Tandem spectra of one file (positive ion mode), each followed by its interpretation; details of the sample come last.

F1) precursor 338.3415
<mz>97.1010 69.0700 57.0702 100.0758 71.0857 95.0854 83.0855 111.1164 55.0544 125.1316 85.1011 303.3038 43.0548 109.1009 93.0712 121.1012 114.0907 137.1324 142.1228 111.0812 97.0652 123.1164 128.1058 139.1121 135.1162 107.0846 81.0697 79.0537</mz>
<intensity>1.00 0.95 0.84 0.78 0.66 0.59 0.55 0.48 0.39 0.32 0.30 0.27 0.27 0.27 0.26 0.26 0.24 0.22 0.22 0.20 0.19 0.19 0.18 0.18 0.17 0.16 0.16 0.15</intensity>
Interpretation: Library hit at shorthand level: FA 22:1 amide | C22H43NO | [M+H]+. Compound class: fatty acid amide.
Peaks: 55.0544 C4H7+; 57.0702 C4H9+; 69.0700 C5H9+; 71.0857 C5H11+; 79.0537 C6H7+; 81.0697 C6H9+; 83.0855 C6H11+; 85.1011 C6H13+; 95.0854 C7H11+; 97.0652 C6H9O+; 97.1010 C7H13+; 100.0758 C5H10NO+; 107.0846 C8H11+; 109.1009 C8H13+; 111.0812 C7H11O+; 111.1164 C8H15+; 114.0907 C6H12NO+; 121.1012 C9H13+; 123.1164 C9H15+; 125.1316 C9H17+; 135.1162 C10H15+; 137.1324 C10H17+; 139.1121 C9H15O+; 142.1228 C8H16NO+; 303.3038 C22H39+ loss of H2O + NH3

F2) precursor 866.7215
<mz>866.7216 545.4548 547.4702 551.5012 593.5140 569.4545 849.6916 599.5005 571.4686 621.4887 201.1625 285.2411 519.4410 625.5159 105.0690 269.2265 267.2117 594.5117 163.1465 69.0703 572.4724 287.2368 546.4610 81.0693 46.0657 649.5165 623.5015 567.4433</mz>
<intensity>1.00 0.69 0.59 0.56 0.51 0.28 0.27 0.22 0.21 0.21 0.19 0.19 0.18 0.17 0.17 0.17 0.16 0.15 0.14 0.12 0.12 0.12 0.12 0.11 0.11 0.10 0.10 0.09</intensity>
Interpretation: Ion formula C55H96NO6+; adduct and structure open. Likely class: Glycerolipids. Confidence 0.98.
Peaks: 69.0703 C5H9+; 81.0693 C6H9+; 105.0690 C8H9+; 201.1625 C15H21+; 269.2265 C20H29+; 285.2411 C17H33O3+; 287.2368 C20H31O+; 519.4410 C33H59O4+; 545.4548 C35H61O4+; 547.4702 C35H63O4+; 551.5012 C35H67O4+; 569.4545 C37H61O4+; 593.5140 C37H69O5+; 599.5005 C39H67O4+; 621.4887 C41H65O4+; 623.5015 C41H67O4+; 625.5159 C41H69O4+; 649.5165 C43H69O4+; 866.7216 C55H96NO6+ (precursor)

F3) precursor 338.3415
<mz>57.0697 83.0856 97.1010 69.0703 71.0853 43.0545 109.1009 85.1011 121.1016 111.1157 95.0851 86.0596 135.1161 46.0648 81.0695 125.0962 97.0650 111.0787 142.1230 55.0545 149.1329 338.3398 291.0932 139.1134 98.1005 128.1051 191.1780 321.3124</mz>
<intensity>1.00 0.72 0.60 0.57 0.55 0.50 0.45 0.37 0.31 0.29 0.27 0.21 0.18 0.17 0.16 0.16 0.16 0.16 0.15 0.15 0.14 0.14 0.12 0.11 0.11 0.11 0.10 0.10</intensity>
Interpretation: Tentative: FA 22:1 amide (C22H43NO, [M+H]+). Class: fatty acid amide.
Peaks: 55.0545 C4H7+; 57.0697 C4H9+; 69.0703 C5H9+; 71.0853 C5H11+; 81.0695 C6H9+; 83.0856 C6H11+; 85.1011 C6H13+; 86.0596 C4H8NO+; 95.0851 C7H11+; 97.0650 C6H9O+; 97.1010 C7H13+; 109.1009 C8H13+; 121.1016 C9H13+; 125.0962 C8H13O+; 135.1161 C10H15+; 142.1230 C8H16NO+; 149.1329 C11H17+; 338.3398 C22H44NO+ (precursor)

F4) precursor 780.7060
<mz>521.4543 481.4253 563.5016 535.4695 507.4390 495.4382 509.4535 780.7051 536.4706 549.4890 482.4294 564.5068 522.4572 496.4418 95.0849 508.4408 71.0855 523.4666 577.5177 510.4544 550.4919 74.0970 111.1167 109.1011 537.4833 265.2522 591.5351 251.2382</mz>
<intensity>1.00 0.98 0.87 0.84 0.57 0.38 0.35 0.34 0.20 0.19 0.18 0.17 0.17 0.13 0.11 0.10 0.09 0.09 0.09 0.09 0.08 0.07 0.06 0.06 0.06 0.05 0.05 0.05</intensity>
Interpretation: Lipid: TG 45:1 (C48H90O6, [M+NH4]+).
Peaks: 71.0855 C5H11+; 74.0970 C4H12N+; 95.0849 C7H11+; 109.1011 C8H13+; 111.1167 C8H15+; 265.2522 C18H33O+; 481.4253 C30H57O4+; 507.4390 C32H59O4+; 521.4543 C33H61O4+; 535.4695 C34H63O4+; 549.4890 C35H65O4+; 563.5016 C36H67O4+; 577.5177 C37H69O4+; 591.5351 C38H71O4+; 780.7051 C48H94NO6+ (precursor)

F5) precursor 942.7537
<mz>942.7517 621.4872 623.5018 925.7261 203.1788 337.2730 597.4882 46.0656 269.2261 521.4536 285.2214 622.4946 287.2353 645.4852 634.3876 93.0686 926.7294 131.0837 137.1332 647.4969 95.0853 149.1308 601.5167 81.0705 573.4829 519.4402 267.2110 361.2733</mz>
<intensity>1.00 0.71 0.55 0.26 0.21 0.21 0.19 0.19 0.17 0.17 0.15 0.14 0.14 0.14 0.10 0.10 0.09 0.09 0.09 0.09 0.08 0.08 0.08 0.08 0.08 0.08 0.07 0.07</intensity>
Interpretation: Ion formula C61H100NO6+; adduct and structure open. Likely class: Glycerolipids. Confidence 0.95.
Peaks: 81.0705 C6H9+; 95.0853 C7H11+; 137.1332 C10H17+; 203.1788 C15H23+; 267.2110 C20H27+; 269.2261 C20H29+; 285.2214 C20H29O+; 337.2730 C21H37O3+; 361.2733 C23H37O3+; 519.4402 C33H59O4+; 597.4882 C39H65O4+; 601.5167 C39H69O4+; 621.4872 C41H65O4+; 622.4946 C41H66O4+•; 623.5018 C41H67O4+; 645.4852 C43H65O4+; 925.7261 C61H97O6+ loss of NH3; 942.7517 C61H100NO6+ (precursor)

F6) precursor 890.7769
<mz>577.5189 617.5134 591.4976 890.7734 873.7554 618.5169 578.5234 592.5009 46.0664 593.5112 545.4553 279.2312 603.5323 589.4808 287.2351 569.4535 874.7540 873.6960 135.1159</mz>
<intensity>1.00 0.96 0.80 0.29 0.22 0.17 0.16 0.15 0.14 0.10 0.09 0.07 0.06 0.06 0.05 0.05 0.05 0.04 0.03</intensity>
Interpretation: Ion formula C55H104NO7+; adduct and structure open. Likely class: Glycerolipids. Confidence 0.97.
Peaks: 279.2312 C18H31O2+; 545.4553 C35H61O4+; 577.5189 C37H69O4+; 589.4808 C37H65O5+; 591.4976 C37H67O5+; 593.5112 C37H69O5+; 603.5323 C39H71O4+; 617.5134 C39H69O5+; 873.7554 C55H101O7+ loss of NH3; 890.7734 C55H104NO7+ (precursor)

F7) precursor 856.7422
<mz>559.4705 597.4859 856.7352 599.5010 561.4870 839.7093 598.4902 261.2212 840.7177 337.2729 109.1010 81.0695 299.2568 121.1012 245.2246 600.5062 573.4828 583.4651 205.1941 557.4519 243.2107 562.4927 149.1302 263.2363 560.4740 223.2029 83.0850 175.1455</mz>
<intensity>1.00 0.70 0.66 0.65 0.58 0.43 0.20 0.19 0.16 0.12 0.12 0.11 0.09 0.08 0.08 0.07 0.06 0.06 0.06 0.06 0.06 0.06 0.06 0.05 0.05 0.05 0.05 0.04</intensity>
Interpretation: Lipid: TG 51:5 (C54H94O6, [M+NH4]+).
Peaks: 81.0695 C6H9+; 83.0850 C6H11+; 109.1010 C8H13+; 121.1012 C9H13+; 205.1941 C15H25+; 243.2107 C18H27+; 261.2212 C18H29O+; 263.2363 C18H31O+; 299.2568 C18H35O3+; 337.2729 C21H37O3+; 559.4705 C36H63O4+; 561.4870 C36H65O4+; 597.4859 C39H65O4+; 599.5010 C39H67O4+; 839.7093 C54H95O6+ loss of NH3; 840.7177 C54H96O6+•; 856.7352 C54H98NO6+ (precursor)

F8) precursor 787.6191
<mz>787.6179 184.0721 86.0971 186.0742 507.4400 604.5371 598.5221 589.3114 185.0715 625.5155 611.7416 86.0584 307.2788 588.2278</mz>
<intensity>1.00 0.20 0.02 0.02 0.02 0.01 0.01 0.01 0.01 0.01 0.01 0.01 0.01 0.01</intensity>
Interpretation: Unassigned.

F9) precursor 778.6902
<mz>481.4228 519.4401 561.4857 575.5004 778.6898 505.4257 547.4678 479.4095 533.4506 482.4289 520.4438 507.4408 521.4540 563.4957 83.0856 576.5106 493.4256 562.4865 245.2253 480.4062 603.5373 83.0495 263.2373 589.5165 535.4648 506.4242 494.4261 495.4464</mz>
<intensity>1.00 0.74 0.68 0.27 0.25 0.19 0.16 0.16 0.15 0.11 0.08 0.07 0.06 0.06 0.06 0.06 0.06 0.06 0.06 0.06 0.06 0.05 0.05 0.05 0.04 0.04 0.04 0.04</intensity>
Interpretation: triacylglycerol; TG 45:2; C48H88O6; [M+NH4]+. Only the total of carbons and double bonds is known.
Peaks: 83.0495 C5H7O+; 83.0856 C6H11+; 245.2253 C18H29+; 263.2373 C18H31O+; 479.4095 C30H55O4+; 481.4228 C30H57O4+; 493.4256 C31H57O4+; 505.4257 C32H57O4+; 507.4408 C32H59O4+; 519.4401 C33H59O4+; 521.4540 C33H61O4+; 561.4857 C36H65O4+; 589.5165 C38H69O4+; 778.6898 C48H92NO6+ (precursor)

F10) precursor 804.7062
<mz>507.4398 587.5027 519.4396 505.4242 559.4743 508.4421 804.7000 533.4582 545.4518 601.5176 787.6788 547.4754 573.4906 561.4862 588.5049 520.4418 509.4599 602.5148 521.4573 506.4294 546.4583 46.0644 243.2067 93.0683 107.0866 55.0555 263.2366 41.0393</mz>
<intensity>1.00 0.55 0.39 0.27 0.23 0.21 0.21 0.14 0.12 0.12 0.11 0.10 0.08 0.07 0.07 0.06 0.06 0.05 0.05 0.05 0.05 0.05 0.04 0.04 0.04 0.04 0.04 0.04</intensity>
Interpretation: Lipid: TG 47:3 (C50H90O6, [M+NH4]+).
Peaks: 46.0644 C2H8N+; 505.4242 C32H57O4+; 507.4398 C32H59O4+; 519.4396 C33H59O4+; 521.4573 C33H61O4+; 561.4862 C36H65O4+; 587.5027 C38H67O4+; 601.5176 C39H69O4+; 602.5148 C38H68NO4+; 787.6788 C50H91O6+ loss of NH3; 804.7000 C50H94NO6+ (precursor)

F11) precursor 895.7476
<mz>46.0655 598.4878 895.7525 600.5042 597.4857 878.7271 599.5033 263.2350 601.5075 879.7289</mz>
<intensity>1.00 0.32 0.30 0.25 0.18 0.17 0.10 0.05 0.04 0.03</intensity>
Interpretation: Not annotated.

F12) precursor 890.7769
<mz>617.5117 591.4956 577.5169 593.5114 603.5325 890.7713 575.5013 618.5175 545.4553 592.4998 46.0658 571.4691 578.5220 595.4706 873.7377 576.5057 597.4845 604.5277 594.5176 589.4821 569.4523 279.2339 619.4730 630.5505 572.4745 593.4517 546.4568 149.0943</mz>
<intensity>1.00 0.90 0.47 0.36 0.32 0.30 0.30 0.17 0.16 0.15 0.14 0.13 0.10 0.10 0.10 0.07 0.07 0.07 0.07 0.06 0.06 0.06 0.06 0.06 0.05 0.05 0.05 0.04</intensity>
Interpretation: Ion formula C55H104NO7+; adduct and structure open. Likely class: Glycerolipids. Confidence 0.99.
Peaks: 545.4553 C35H61O4+; 575.5013 C37H67O4+; 577.5169 C37H69O4+; 589.4821 C37H65O5+; 591.4956 C37H67O5+; 593.5114 C37H69O5+; 603.5325 C39H71O4+; 604.5277 C38H70NO4+; 617.5117 C39H69O5+; 890.7713 C55H104NO7+ (precursor)

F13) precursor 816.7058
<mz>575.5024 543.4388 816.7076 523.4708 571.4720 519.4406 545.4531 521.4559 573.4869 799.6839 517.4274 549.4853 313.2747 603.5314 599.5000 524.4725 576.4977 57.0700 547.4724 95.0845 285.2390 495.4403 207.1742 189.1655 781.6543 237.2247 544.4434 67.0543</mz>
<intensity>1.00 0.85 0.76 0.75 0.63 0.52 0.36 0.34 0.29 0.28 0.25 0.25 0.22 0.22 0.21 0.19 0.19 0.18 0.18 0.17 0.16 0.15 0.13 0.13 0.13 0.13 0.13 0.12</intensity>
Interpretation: triacylglycerol; TG 48:4; C51H90O6; [M+NH4]+.
Peaks: 57.0700 C4H9+; 67.0543 C5H7+; 95.0845 C7H11+; 207.1742 C14H23O+; 495.4403 C31H59O4+; 519.4406 C33H59O4+; 521.4559 C33H61O4+; 523.4708 C33H63O4+; 543.4388 C35H59O4+; 547.4724 C35H63O4+; 549.4853 C35H65O4+; 571.4720 C37H63O4+; 573.4869 C37H65O4+; 575.5024 C37H67O4+; 576.4977 C36H66NO4+; 816.7076 C51H94NO6+ (precursor)

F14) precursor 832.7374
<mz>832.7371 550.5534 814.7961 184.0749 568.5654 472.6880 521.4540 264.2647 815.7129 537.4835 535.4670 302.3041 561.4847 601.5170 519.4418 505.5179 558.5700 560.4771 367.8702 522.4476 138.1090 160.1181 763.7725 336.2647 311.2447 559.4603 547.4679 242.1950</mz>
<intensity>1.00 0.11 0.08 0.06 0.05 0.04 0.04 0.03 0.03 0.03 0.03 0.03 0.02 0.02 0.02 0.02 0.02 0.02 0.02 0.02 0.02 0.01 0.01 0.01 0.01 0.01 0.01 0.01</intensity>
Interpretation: The ion is best explained as C52H98NO6+.
Peaks: 184.0749 C12H10NO+; 302.3041 C18H40NO2+; 336.2647 C21H36O3+•; 519.4418 C33H59O4+; 521.4540 C33H61O4+; 550.5534 C36H72NO2+; 559.4603 C35H61NO4+•; 568.5654 C36H74NO3+; 601.5170 C39H69O4+; 815.7129 C52H95O6+ loss of NH3; 832.7371 C52H98NO6+ (precursor)

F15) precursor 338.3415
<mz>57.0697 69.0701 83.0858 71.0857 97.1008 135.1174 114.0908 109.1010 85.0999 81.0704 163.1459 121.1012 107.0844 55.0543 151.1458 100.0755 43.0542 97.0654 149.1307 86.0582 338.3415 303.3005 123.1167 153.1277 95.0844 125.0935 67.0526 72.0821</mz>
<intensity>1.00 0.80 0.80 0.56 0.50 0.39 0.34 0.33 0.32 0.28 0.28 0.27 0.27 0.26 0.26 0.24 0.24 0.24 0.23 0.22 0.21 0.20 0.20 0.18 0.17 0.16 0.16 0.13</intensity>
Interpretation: Lipid FA 22:1 amide (C22H43NO, [M+H]+); chains and positions are not fixed. Confidence 0.90.
Peaks: 43.0542 C3H7+; 55.0543 C4H7+; 57.0697 C4H9+; 69.0701 C5H9+; 71.0857 C5H11+; 81.0704 C6H9+; 83.0858 C6H11+; 97.0654 C6H9O+; 97.1008 C7H13+; 100.0755 C5H10NO+; 107.0844 C8H11+; 109.1010 C8H13+; 114.0908 C6H12NO+; 121.1012 C9H13+; 123.1167 C9H15+; 135.1174 C10H15+; 153.1277 C10H17O+; 338.3415 C22H44NO+ (precursor)

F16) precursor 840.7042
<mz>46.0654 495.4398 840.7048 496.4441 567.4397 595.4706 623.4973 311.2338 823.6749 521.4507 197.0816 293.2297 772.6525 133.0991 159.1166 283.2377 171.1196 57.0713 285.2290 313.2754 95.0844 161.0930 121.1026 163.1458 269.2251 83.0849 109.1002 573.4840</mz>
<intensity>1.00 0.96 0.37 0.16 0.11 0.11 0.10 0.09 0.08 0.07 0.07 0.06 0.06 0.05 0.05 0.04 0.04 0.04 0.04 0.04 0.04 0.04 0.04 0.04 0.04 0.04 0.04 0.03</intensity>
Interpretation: Precursor ion composition C53H94NO6+; no structure assigned.
Peaks: 46.0654 C2H8N+; 159.1166 C12H15+; 197.0816 C10H13O4+; 495.4398 C31H59O4+; 567.4397 C37H59O4+; 595.4706 C39H63O4+; 840.7048 C53H94NO6+ (precursor)

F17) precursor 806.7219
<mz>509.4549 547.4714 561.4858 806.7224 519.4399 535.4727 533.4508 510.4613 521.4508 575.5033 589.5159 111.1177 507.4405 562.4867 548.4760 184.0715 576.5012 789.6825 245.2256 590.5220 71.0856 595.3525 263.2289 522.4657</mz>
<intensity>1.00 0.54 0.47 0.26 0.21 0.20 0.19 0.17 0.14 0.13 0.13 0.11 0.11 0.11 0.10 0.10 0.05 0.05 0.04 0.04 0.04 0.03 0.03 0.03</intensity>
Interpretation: triacylglycerol; TG 47:2; C50H92O6; [M+NH4]+.
Peaks: 111.1177 C8H15+; 245.2256 C18H29+; 507.4405 C32H59O4+; 509.4549 C32H61O4+; 519.4399 C33H59O4+; 535.4727 C34H63O4+; 547.4714 C35H63O4+; 561.4858 C36H65O4+; 575.5033 C37H67O4+; 806.7224 C50H96NO6+ (precursor)

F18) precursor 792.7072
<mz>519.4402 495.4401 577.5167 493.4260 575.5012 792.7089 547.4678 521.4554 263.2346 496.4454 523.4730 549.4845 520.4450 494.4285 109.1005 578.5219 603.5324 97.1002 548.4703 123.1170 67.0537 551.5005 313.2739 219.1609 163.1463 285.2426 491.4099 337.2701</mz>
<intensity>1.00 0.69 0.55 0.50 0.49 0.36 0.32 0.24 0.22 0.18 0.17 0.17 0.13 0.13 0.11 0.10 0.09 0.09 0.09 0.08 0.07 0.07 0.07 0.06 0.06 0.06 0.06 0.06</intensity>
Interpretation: [M+NH4]+ of TG 46:2, C49H90O6 (rule-based lipid annotation).
Peaks: 67.0537 C5H7+; 97.1002 C7H13+; 109.1005 C8H13+; 123.1170 C9H15+; 285.2426 C17H33O3+; 313.2739 C19H37O3+; 491.4099 C31H55O4+; 493.4260 C31H57O4+; 495.4401 C31H59O4+; 519.4402 C33H59O4+; 521.4554 C33H61O4+; 523.4730 C33H63O4+; 575.5012 C37H67O4+; 577.5167 C37H69O4+; 603.5324 C39H71O4+; 792.7089 C49H94NO6+ (precursor)

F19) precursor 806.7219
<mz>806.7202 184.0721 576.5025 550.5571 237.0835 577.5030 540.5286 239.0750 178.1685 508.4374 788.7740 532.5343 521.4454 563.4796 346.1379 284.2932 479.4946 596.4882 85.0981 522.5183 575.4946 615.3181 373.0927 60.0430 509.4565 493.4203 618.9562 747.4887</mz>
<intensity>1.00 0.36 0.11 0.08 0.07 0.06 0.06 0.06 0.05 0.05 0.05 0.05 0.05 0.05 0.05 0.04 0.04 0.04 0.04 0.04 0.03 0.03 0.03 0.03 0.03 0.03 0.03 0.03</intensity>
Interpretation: Unknown.

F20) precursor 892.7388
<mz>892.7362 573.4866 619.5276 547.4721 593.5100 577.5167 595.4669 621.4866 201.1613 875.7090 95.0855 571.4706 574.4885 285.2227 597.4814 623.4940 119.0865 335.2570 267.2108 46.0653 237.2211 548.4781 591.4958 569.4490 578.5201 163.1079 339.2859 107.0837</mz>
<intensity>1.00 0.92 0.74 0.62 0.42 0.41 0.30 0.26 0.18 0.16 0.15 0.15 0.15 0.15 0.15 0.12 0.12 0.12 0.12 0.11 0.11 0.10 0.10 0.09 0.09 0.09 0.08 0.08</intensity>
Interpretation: Ion formula C57H98NO6+; adduct and structure open. Likely class: Glycerolipids. Confidence 0.92.
Peaks: 95.0855 C7H11+; 237.2211 C16H29O+; 267.2108 C20H27+; 335.2570 C21H35O3+; 547.4721 C35H63O4+; 571.4706 C37H63O4+; 573.4866 C37H65O4+; 577.5167 C37H69O4+; 591.4958 C37H67O5+; 619.5276 C39H71O5+; 621.4866 C41H65O4+; 875.7090 C57H95O6+ loss of NH3; 892.7362 C57H98NO6+ (precursor)

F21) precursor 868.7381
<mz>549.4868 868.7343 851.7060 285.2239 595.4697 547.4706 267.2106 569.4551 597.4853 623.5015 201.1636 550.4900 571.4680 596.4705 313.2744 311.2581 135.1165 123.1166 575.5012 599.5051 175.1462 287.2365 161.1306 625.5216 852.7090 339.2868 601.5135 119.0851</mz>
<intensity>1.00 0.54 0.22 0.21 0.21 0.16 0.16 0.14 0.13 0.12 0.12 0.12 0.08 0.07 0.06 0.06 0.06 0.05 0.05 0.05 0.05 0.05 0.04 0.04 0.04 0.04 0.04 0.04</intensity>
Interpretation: Tentative composition C55H98NO6+.
Peaks: 123.1166 C9H15+; 135.1165 C10H15+; 201.1636 C15H21+; 267.2106 C20H27+; 287.2365 C20H31O+; 311.2581 C19H35O3+; 313.2744 C19H37O3+; 547.4706 C35H63O4+; 549.4868 C35H65O4+; 569.4551 C37H61O4+; 575.5012 C37H67O4+; 595.4697 C39H63O4+; 597.4853 C39H65O4+; 623.5015 C41H67O4+; 868.7343 C55H98NO6+ (precursor)

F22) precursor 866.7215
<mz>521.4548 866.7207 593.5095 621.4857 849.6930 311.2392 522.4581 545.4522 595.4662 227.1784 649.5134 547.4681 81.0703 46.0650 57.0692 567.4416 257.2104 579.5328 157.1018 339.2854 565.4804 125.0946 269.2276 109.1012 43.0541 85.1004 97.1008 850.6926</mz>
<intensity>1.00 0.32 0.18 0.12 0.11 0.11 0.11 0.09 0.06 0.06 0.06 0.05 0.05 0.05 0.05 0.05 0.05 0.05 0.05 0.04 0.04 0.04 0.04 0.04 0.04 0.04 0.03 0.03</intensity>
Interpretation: Likely formula C55H92O6 ([M+NH4]+, ion C55H96NO6+). Likely class: Glycerolipids. Confidence 0.99.
Peaks: 57.0692 C4H9+; 81.0703 C6H9+; 157.1018 C12H13+; 227.1784 C17H23+; 257.2104 C15H29O3+; 521.4548 C33H61O4+; 565.4804 C35H65O5+; 567.4416 C37H59O4+; 579.5328 C37H71O4+; 621.4857 C41H65O4+; 849.6930 C55H93O6+ loss of NH3; 866.7207 C55H96NO6+ (precursor)

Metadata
Organism: Homo sapiens
Acquired on: 6545 Q-TOF LC/MS
Study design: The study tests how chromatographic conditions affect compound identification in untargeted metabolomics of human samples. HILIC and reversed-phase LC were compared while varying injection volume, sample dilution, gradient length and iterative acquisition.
Run details: dose: 20 uL injection
Title: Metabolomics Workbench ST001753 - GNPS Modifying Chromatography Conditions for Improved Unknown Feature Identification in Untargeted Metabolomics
Keywords: GNPS
